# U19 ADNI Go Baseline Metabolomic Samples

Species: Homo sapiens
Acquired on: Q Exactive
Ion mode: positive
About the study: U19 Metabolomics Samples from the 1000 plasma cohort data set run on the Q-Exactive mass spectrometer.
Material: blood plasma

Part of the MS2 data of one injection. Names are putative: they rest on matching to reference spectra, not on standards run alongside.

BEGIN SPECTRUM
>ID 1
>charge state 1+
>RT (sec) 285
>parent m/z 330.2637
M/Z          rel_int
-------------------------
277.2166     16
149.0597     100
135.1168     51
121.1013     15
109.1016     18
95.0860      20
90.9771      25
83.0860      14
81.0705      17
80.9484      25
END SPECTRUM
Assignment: The ion is C18H36NO4+.
Annotated peaks: m/z 277.2166 C18H29O2+ loss of 2 H2O + NH3 | m/z 149.0597 C9H9O2+ | m/z 135.1168 C10H15+ | m/z 121.1013 C9H13+ | m/z 109.1016 C8H13+ | m/z 95.0860 C7H11+ | m/z 83.0860 C6H11+ | m/z 81.0705 C6H9+

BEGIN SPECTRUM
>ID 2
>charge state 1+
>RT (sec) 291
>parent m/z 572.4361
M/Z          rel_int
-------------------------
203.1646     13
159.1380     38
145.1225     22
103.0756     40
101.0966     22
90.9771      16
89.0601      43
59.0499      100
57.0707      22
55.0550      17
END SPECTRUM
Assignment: Ion C28H62NO10+, likely [M+NH4]+ of C28H58O10; structure open. Likely class: Organooxygen compounds.
Annotated peaks: m/z 203.1646 C11H23O3+ | m/z 159.1380 C9H19O2+ | m/z 145.1225 C8H17O2+ | m/z 103.0756 C5H11O2+ | m/z 101.0966 C6H13O+ | m/z 89.0601 C4H9O2+ | m/z 59.0499 C3H7O+ | m/z 57.0707 C4H9+ | m/z 55.0550 C4H7+

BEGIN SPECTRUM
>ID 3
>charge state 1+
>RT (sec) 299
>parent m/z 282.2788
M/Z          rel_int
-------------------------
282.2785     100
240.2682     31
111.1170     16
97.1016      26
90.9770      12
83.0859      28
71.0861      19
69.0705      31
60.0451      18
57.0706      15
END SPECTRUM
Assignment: The ion is C18H36NO+.
Ranked candidates: CCCCCCC=CCCCCCCCCNC(C)=O as [M+H]+ (in silico) (0.08) | N-[(2S,3R)-3-hydroxyhexadecan-2-yl]acetamide, CCCCCCCCCCCCCC(O)C(C)NC(C)=O as [M+H-H2O]+ (0.04) | not listed (0.88)
Annotated peaks: m/z 282.2785 C18H36NO+ (precursor) | m/z 240.2682 C16H34N+ loss of C2H2O | m/z 111.1170 C8H15+ | m/z 97.1016 C7H13+ | m/z 83.0859 C6H11+ | m/z 71.0861 C5H11+ | m/z 69.0705 C5H9+ | m/z 60.0451 C2H6NO+ | m/z 57.0706 C4H9+

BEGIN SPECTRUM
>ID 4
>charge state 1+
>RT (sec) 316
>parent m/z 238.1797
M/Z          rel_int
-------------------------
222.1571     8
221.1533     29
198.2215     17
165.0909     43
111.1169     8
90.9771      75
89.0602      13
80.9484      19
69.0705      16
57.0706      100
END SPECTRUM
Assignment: Ion C14H24NO2+, likely [M+NH4]+ of C14H20O2; structure open.
Ranked candidates for C14H20O2 [M+NH4]+: 2,2,5,7,8-Pentamethyl-6-chromanol, Cc1c(C)c2c(c(C)c1O)CCC(C)(C)O2 (0.35) | 2,6-Di-tert-butyl-1,4-benzoquinone, CC(C)(C)C1=CC(=O)C=C(C(C)(C)C)C1=O (0.15) | CC(C)(C)C1=CC(=O)C(C(C)(C)C)=CC1=O (0.09) | 3,5-Di-tert-butyl-o-benzoquinone, CC(C)(C)C1=CC(=O)C(=O)C(C(C)(C)C)=C1 (0.04) | not listed (0.37)
Annotated peaks: m/z 221.1533 C14H21O2+ loss of NH3 | m/z 165.0909 C10H13O2+ loss of C4H11N | m/z 111.1169 C8H15+ | m/z 69.0705 C5H9+ | m/z 57.0706 C4H9+

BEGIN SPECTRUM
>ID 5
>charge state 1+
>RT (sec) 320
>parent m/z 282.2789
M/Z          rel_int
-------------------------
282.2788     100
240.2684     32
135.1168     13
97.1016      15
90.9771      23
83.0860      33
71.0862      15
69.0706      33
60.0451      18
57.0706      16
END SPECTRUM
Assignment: The ion is C18H36NO+.
Ranked candidates: N-[(E)-hexadec-2-enyl]acetamide, CCCCCCCCCCCCCC=CCNC(C)=O as [M+H]+ (0.44) | N-[(2S,3R)-3-hydroxyhexadecan-2-yl]acetamide, CCCCCCCCCCCCCC(O)C(C)NC(C)=O as [M+H-H2O]+ (0.08) | not listed (0.48)
Annotated peaks: m/z 282.2788 C18H36NO+ (precursor) | m/z 240.2684 C16H34N+ loss of C2H2O | m/z 135.1168 C10H15+ | m/z 97.1016 C7H13+ | m/z 83.0860 C6H11+ | m/z 71.0862 C5H11+ | m/z 69.0706 C5H9+ | m/z 60.0451 C2H6NO+ | m/z 57.0706 C4H9+

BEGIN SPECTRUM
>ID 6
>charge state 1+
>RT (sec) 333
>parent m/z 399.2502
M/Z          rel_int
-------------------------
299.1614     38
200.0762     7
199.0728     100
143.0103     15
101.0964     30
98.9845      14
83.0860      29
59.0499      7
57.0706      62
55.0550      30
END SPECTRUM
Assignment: C18H39O7P, seen as [M+H]+; assigned to Tri(butoxyethyl)phosphate, CCCCOCCOP(=O)(OCCOCCCC)OCCOCCCC. Likely class: Organic phosphoric acids and derivatives.
Ranked candidates for C18H39O7P [M+H]+: Tri(butoxyethyl)phosphate, CCCCOCCOP(=O)(OCCOCCCC)OCCOCCCC (0.97) | not listed (0.03)
Annotated peaks: m/z 299.1614 C12H28O6P+ from *OP(=O)(OCCOCCCC)OCCOCCCC | m/z 199.0728 C6H16O5P+ | m/z 143.0103 C2H8O5P+ | m/z 101.0964 C6H13O+ from *CCOCCCC | m/z 98.9845 H4O4P+ | m/z 83.0860 C6H11+ | m/z 59.0499 C3H7O+ | m/z 57.0706 C4H9+ from *CCCC | m/z 55.0550 C4H7+

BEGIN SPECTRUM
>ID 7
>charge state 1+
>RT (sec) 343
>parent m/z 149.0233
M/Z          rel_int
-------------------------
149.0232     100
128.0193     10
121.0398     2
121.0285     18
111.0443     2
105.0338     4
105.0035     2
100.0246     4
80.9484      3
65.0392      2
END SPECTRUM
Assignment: The ion is C8H5O3+.
Annotated peaks: m/z 149.0232 C8H5O3+ (precursor) | m/z 121.0285 C7H5O2+ loss of CO | m/z 105.0338 C7H5O+ loss of CO2 | m/z 65.0392 C5H5+ loss of C3O3

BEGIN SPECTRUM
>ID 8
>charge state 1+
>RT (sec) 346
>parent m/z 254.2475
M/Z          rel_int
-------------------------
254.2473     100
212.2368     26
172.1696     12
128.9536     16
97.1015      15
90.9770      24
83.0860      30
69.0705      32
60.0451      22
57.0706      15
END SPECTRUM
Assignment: The ion is C16H32NO+.
Ranked candidates: N-[(Z)-tetradec-9-enyl]acetamide, CCCCC=CCCCCCCCCNC(C)=O as [M+H]+ (0.12) | N-(3-hydroxytetradecan-2-yl)acetamide, CCCCCCCCCCCC(O)C(C)NC(C)=O as [M+H-H2O]+ (0.07) | not listed (0.81)
Annotated peaks: m/z 254.2473 C16H32NO+ (precursor) | m/z 212.2368 C14H30N+ loss of C2H2O | m/z 172.1696 C10H22NO+ loss of C6H10 | m/z 97.1015 C7H13+ | m/z 83.0860 C6H11+ | m/z 69.0705 C5H9+ | m/z 60.0451 C2H6NO+ | m/z 57.0706 C4H9+

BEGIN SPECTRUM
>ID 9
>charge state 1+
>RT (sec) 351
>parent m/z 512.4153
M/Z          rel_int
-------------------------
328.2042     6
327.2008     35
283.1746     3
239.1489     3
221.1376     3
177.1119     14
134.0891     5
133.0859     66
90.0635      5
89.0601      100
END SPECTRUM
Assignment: Ion C26H58NO8+, likely [M+NH4]+ of C26H54O8; structure open. Likely class: Organooxygen compounds.
Ranked candidates for C26H54O8 [M+NH4]+: Dodecylheptaglycol, CCCCCCCCCCCCOCCOCCOCCOCCOCCOCCOCCO (0.30) | CCCCCCCCCCC(C)OCCOCCOCCOCCOCCOCCOCCO (in silico) (0.05) | not listed (0.65)
Annotated peaks: m/z 327.2008 C14H31O8+ | m/z 177.1119 C8H17O4+ | m/z 133.0859 C6H13O3+ | m/z 89.0601 C4H9O2+

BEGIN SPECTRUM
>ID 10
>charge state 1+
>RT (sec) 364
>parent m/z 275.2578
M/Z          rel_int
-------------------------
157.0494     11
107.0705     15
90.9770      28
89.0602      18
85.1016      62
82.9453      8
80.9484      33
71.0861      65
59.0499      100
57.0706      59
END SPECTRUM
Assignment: Ion C16H35O3+, likely [M+H]+ of C16H34O3; structure open.
Ranked candidates for C16H34O3 [M+H]+: 1-(1-decoxypropan-2-yloxy)propan-2-ol, CCCCCCCCCCOCC(C)OCC(C)O (0.36) | 2-(2-dodecoxyethoxy)ethanol, CCCCCCCCCCCCOCCOCCO (0.08) | 2-(2-decoxypropoxy)propan-1-ol, CCCCCCCCCCOC(C)COC(C)CO (0.04) | not listed (0.52)
Annotated peaks: m/z 107.0705 C4H11O3+ | m/z 85.1016 C6H13+ | m/z 71.0861 C5H11+ | m/z 59.0499 C3H7O+ | m/z 57.0706 C4H9+

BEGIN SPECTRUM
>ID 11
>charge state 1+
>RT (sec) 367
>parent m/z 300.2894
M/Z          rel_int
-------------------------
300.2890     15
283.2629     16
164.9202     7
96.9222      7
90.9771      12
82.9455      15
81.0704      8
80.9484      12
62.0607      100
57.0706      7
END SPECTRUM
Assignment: Fragments are those of a N-acylethanolamine. Mass fits NAE 16:0, C18H37NO2, as [M+H]+. The spectrum gives chain length, not branching or attachment site.
Annotated peaks: m/z 300.2890 C18H38NO2+ (precursor) | m/z 283.2629 C18H35O2+ loss of NH3 | m/z 81.0704 C6H9+ | m/z 62.0607 C2H8NO+ | m/z 57.0706 C4H9+

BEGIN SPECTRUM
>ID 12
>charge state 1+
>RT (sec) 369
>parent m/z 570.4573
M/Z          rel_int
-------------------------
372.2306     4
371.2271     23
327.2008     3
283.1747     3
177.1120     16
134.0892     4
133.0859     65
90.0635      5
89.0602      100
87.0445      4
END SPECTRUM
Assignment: Ion C29H64NO9+, likely [M+NH4]+ of C29H60O9; structure open. Likely class: Organooxygen compounds.
Ranked candidates for C29H60O9 [M+NH4]+: CCCCCCCCCCCC(C)OCCOCCOCCOCCOCCOCCOCCOCCO (0.26) | CCCCCCCCCCCCCOCCOCCOCCOCCOCCOCCOCCOCCO (0.14) | CCCCCCCCCCC(CC)OCCOCCOCCOCCOCCOCCOCCOCCO (in silico) (0.04) | CCCCCCC(CCCCCC)OCCOCCOCCOCCOCCOCCOCCOCCO (in silico) (0.03) | not listed (0.53)
Annotated peaks: m/z 371.2271 C16H35O9+ | m/z 177.1120 C8H17O4+ | m/z 133.0859 C6H13O3+ | m/z 89.0602 C4H9O2+

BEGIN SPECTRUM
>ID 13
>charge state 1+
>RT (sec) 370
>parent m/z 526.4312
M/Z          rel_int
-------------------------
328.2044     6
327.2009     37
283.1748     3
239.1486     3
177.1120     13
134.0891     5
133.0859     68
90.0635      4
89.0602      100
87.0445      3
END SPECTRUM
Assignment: Ion C27H60NO8+, likely [M+NH4]+ of C27H56O8; structure open. Likely class: Organooxygen compounds.
Ranked candidates for C27H56O8 [M+NH4]+: CCCCCCCCCCCCCOCCOCCOCCOCCOCCOCCOCCO (0.19) | CCCCCCCCCCCC(C)OCCOCCOCCOCCOCCOCCOCCO (in silico) (0.10) | not listed (0.71)
Annotated peaks: m/z 327.2009 C14H31O8+

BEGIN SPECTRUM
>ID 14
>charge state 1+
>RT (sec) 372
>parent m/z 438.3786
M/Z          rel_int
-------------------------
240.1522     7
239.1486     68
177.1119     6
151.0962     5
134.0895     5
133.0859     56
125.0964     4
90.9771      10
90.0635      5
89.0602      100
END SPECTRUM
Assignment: Ion C23H52NO6+, likely [M+NH4]+ of C23H48O6; structure open.
Ranked candidates for C23H48O6 [M+NH4]+: 2-[2-[2-[2-(2-tridecoxyethoxy)ethoxy]ethoxy]ethoxy]ethanol, CCCCCCCCCCCCCOCCOCCOCCOCCOCCO (0.13) | CCCCCCCCCCCC(C)OCCOCCOCCOCCOCCO (in silico) (0.08) | CCCCCCCC(CCCCC)OCCOCCOCCOCCOCCO (0.03) | not listed (0.76)
Annotated peaks: m/z 239.1486 C10H23O6+ | m/z 151.0962 C6H15O4+ | m/z 125.0964 C8H13O+

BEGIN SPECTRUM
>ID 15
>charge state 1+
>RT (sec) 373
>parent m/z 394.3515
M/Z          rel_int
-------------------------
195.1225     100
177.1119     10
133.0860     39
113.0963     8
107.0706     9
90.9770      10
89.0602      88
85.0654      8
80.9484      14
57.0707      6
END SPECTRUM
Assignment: Ion C21H48NO5+, likely [M+NH4]+ of C21H44O5; structure open. Likely class: Organooxygen compounds.
Ranked candidates for C21H44O5 [M+NH4]+: 2-[2-[2-(2-tridecoxyethoxy)ethoxy]ethoxy]ethanol, CCCCCCCCCCCCCOCCOCCOCCOCCO (0.13) | 2-[2-[2-(2-tridecan-7-yloxyethoxy)ethoxy]ethoxy]ethanol, CCCCCCC(CCCCCC)OCCOCCOCCOCCO (0.06) | CCCCCCCCCCCC(C)OCCOCCOCCOCCO (in silico) (0.04) | not listed (0.77)
Annotated peaks: m/z 195.1225 C8H19O5+ | m/z 113.0963 C7H13O+ | m/z 107.0706 C4H11O3+ | m/z 85.0654 C5H9O+ | m/z 57.0707 C4H9+

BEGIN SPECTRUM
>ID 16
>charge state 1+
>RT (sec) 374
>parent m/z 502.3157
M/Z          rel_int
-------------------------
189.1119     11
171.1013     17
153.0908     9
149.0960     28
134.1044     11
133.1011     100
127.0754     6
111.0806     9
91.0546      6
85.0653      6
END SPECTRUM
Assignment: [M+NH4]+ of C29H40O6; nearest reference CCCc1ccc(C2OC(C(O)CO)C3OC(c4ccc(CCC)cc4)OC(CCC)C3O2)cc1, or a close isomer. Belongs to Benzene and substituted derivatives.
Annotated peaks: m/z 189.1119 C9H17O4+ | m/z 171.1013 C9H15O3+ | m/z 153.0908 C9H13O2+ | m/z 149.0960 C10H13O+ | m/z 133.1011 C10H13+ | m/z 91.0546 C7H7+ | m/z 85.0653 C5H9O+

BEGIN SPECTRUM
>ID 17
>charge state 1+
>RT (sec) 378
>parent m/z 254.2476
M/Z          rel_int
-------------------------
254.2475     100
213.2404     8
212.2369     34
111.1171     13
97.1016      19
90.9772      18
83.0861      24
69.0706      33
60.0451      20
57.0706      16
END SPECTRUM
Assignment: The ion is C16H32NO+.
Ranked candidates: N-[(Z)-tetradec-9-enyl]acetamide, CCCCC=CCCCCCCCCNC(C)=O as [M+H]+ (0.12) | N-(3-hydroxytetradecan-2-yl)acetamide, CCCCCCCCCCCC(O)C(C)NC(C)=O as [M+H-H2O]+ (0.07) | not listed (0.81)
Annotated peaks: m/z 254.2475 C16H32NO+ (precursor) | m/z 212.2369 C14H30N+ loss of C2H2O | m/z 111.1171 C8H15+ | m/z 97.1016 C7H13+ | m/z 83.0861 C6H11+ | m/z 69.0706 C5H9+ | m/z 60.0451 C2H6NO+ | m/z 57.0706 C4H9+

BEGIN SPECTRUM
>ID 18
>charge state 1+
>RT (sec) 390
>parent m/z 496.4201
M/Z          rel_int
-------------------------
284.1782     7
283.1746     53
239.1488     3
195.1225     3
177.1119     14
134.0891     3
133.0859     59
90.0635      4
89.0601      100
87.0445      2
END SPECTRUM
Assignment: Ion C26H58NO7+, likely [M+NH4]+ of C26H54O7; structure open. Likely class: Organooxygen compounds.
Ranked candidates for C26H54O7 [M+NH4]+: 3,6,9,12,15,18-Hexaoxadotriacontan-1-ol, CCCCCCCCCCCCCCOCCOCCOCCOCCOCCOCCO (0.30) | CCCCCCCCCCCCC(C)OCCOCCOCCOCCOCCOCCO (in silico) (0.07) | not listed (0.63)
Annotated peaks: m/z 283.1746 C12H27O7+

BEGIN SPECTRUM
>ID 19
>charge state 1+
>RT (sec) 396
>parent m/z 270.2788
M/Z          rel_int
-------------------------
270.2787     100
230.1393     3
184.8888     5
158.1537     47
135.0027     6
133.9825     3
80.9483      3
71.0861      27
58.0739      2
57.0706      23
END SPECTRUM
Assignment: Ion C17H36NO+, likely [M+H]+ of C17H35NO; structure open.
Ranked candidates for C17H35NO [M+H]+: N,N-bis(2-ethylhexyl)formamide, CCCCC(CC)CN(C=O)CC(CC)CCCC (0.24) | N-octylnonanamide, CCCCCCCCNC(=O)CCCCCCCC (0.06) | N,N-dioctylformamide, CCCCCCCCN(C=O)CCCCCCCC (0.04) | not listed (0.66)
Annotated peaks: m/z 270.2787 C17H36NO+ (precursor) | m/z 158.1537 C9H20NO+ | m/z 71.0861 C5H11+ | m/z 57.0706 C4H9+

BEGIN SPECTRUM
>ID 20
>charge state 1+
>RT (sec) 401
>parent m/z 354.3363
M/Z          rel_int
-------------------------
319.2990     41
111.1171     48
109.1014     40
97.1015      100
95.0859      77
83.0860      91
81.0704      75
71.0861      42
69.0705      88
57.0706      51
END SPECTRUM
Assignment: The ion is C22H44NO2+.
Annotated peaks: m/z 319.2990 C22H39O+ loss of H2O + NH3 | m/z 111.1171 C8H15+ | m/z 109.1014 C8H13+ | m/z 97.1015 C7H13+ | m/z 95.0859 C7H11+ | m/z 83.0860 C6H11+ | m/z 81.0704 C6H9+ | m/z 71.0861 C5H11+ | m/z 69.0705 C5H9+ | m/z 57.0706 C4H9+
